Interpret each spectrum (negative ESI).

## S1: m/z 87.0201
[41.0028(39) / 41.0141(20) / 41.9982(19) = CNO- / 43.0185(31) / 43.0297(100) / 71.9229(10) / 82.9892(8) / 87.0195(31) = C2H3N2O2- precursor]
Composition C2H3N2O2-; not identified further. Likely class: Carboxylic acids and derivatives. RT 410 s. CE 35.

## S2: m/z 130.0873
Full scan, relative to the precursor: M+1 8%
[41.9981(7) = CNO- / 43.0186(3) = C2H3O- / 44.9976(3) = CHO2- / 47.0574(3) / 64.9102(3) / 89.0242(5) / 130.0867(100) = C6H12NO2- precursor]
Composition C6H12NO2-; not identified further. RT 411 s. CE 35.

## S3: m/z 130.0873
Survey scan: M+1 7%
[41.9982(12) = CNO- / 44.9844(6) / 88.0399(12) = C3H6NO2- / 89.0240(9) / 130.0867(100) = C6H12NO2- precursor]
Composition C6H12NO2-; not identified further. Likely class: Carboxylic acids and derivatives. RT 416 s. CE 35.

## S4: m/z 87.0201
[41.0029(32) / 41.0141(24) / 41.9982(16) = CNO- / 43.0297(100) / 87.0195(34) = C2H3N2O2- precursor]
Composition C2H3N2O2-; not identified further. Likely class: Carboxylic acids and derivatives. RT 422 s. CE 35.

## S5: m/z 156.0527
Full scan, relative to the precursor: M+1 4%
[41.0141(3) / 41.9981(100) = CNO- / 59.0134(74) / 60.0168(20) / 69.0092(2) / 86.0356(2) / 96.0200(4) / 113.0463(5) / 114.0555(8)]
C4H6N5O2-; most likely C4H7N5O2 as [M-H]-. No structure assigned. RT 409 s. CE 35.
Structure candidates for C4H7N5O2 [M-H]-, most likely first: 0.06 5-guanidinohydantoin, N=C(N)NC1NC(=O)NC1=O; 0.05 2,4-diamino-5-hydroxyimino-1,2-dihydropyrimidin-6-one, NC1=NC(N)NC(=O)C1=NO; 0.89 not listed

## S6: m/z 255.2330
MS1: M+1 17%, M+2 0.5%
[59.0134(100) = C2H3O2- / 255.2320(15) = C16H31O2- precursor]
C16H31O2-; most likely C16H32O2 as [M-H]-. No structure assigned. Likely class: Fatty Acyls. RT 410 s. CE 35.
Structure candidates for C16H32O2 [M-H]-, most likely first: 0.30 Palmitic acid, CCCCCCCCCCCCCCCC(=O)O; 0.07 Tetradecyl acetate, CCCCCCCCCCCCCCOC(C)=O; 0.63 not listed

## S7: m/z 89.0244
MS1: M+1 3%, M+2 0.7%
[41.0029(31) = C2HO- / 43.0185(100) = C2H3O- / 71.0134(3) / 89.0239(58) = C3H5O3- precursor]
Composition C3H5O3-; not identified further. RT 412 s. CE 35.

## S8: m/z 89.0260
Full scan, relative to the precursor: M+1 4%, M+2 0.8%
[41.0029(26) = C2HO- / 43.0185(100) = C2H3O- / 71.0134(2) / 89.0239(56) = C3H5O3- precursor]
Composition C3H5O3-; not identified further. RT 410 s. CE 35.

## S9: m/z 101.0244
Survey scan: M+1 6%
[41.0028(16) = C2HO- / 43.0186(5) = C2H3O- / 55.0186(9) = C3H3O- / 57.0342(44) = C3H5O- / 59.0134(100) = C2H3O2- / 60.0168(55) / 68.0598(4) / 73.0291(12) = C3H5O2- / 80.9622(6) / 101.0240(11) = C4H5O3- precursor]
Composition C4H5O3-; not identified further. May be an in-source fragment. RT 420 s. CE 35.

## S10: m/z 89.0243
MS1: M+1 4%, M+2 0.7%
[41.0029(31) = C2HO- / 43.0185(100) = C2H3O- / 71.0134(2) / 89.0240(59) = C3H5O3- precursor]
Composition C3H5O3-; not identified further. May be an in-source fragment. RT 421 s. CE 35.

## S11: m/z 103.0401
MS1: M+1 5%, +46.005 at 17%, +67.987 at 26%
[41.0029(16) = C2HO- / 41.9981(10) / 43.0014(6) / 55.0185(5) = C3H3O- / 57.0342(86) = C3H5O- / 59.0134(100) = C2H3O2- / 61.9880(3) / 73.0291(24) = C3H5O2- / 85.0291(2) / 103.0395(38) = C4H7O3- precursor]
Composition C4H7O3-; not identified further. RT 420 s. CE 35.

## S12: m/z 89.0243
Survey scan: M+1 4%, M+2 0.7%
[41.0029(32) = C2HO- / 43.0185(100) = C2H3O- / 71.0135(2) / 89.0240(55) = C3H5O3- precursor]
Composition C3H5O3-; not identified further. May be an in-source fragment. RT 417 s. CE 35.

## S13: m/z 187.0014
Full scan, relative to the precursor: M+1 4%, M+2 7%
[41.0029(4) = C2HO- / 43.0185(21) = C2H3O- / 59.0134(5) = C2H3O2- / 89.0239(100) = C3H5O3-]
Formula C3H9O7P ([M-H]-), rings plus double bonds: 0. No structure assigned. RT 416 s. CE 35.

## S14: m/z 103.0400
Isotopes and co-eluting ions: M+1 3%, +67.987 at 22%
[41.0028(17) = C2HO- / 41.9981(13) / 43.0015(7) / 55.0187(4) / 57.0342(77) = C3H5O- / 59.0134(100) = C2H3O2- / 73.0291(23) = C3H5O2- / 103.0396(32) = C4H7O3- precursor]
Composition C4H7O3-; not identified further. RT 410 s. CE 35.

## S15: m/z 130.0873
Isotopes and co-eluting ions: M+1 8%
[41.0240(7) / 41.9981(37) = CNO- / 43.0186(13) = C2H3O- / 83.9529(9) / 87.8954(7) / 88.0401(15) = C3H6NO2- / 89.0243(16) / 130.0867(100) = C6H12NO2- precursor]
Composition C6H12NO2-; not identified further. RT 420 s. CE 35.

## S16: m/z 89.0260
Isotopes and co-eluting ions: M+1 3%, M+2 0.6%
[41.0029(28) = C2HO- / 43.0185(100) = C2H3O- / 71.0134(2) / 89.0239(53) = C3H5O3- precursor]
Composition C3H5O3-; not identified further. RT 415 s. CE 35.

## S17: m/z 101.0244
[41.0029(13) = C2HO- / 48.9116(5) / 55.0186(9) = C3H3O- / 57.0341(45) = C3H5O- / 58.9638(5) / 59.0134(100) = C2H3O2- / 60.0168(63) / 73.0292(12) = C3H5O2- / 82.9976(5) / 101.0241(11) = C4H5O3- precursor]
Composition C4H5O3-; not identified further. May be an in-source fragment. RT 414 s. CE 35.

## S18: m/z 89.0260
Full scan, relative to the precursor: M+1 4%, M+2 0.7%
[41.0029(29) = C2HO- / 43.0185(100) = C2H3O- / 71.0135(2) / 89.0240(55) = C3H5O3- precursor]
Composition C3H5O3-; not identified further. RT 419 s. CE 35.

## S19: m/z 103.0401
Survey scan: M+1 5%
[41.0029(17) = C2HO- / 41.9981(12) / 43.0015(7) / 55.0187(3) / 57.0342(76) = C3H5O- / 59.0134(100) = C2H3O2- / 73.0291(22) = C3H5O2- / 103.0396(34) = C4H7O3- precursor]
Composition C4H7O3-; not identified further. RT 415 s. CE 35.

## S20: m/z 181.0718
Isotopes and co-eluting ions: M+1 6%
[41.0029(6) = C2HO- / 43.0185(9) = C2H3O- / 55.0186(7) = C3H3O- / 59.0134(100) = C2H3O2- / 71.0134(41) = C3H3O2- / 71.0159(7) / 73.0291(14) = C3H5O2- / 85.0291(6) = C4H5O2- / 101.0239(11) = C4H5O3- / 181.0712(6) = C6H13O6- precursor]
Tentative: Mannitol (C6H14O6, [M-H]-), OCC(O)C(O)C(O)C(O)CO, or a close isomer. Belongs to Organic oxygen compounds / Organooxygen compounds. RT 417 s. CE 35.

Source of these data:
Organism: Homo sapiens
Mass spectrometer: Thermo Orbitrap Fusion Lumos Tribrid
Sample metadata: material: bone marrow serum; treatment: CD19 CAR T cell therapy; time: day 28 after CAR T infusion; clinical group: leukemia, long-term responder to CD19 CAR T therapy; method: HILIC negative; outcome: Long-term responders
Study: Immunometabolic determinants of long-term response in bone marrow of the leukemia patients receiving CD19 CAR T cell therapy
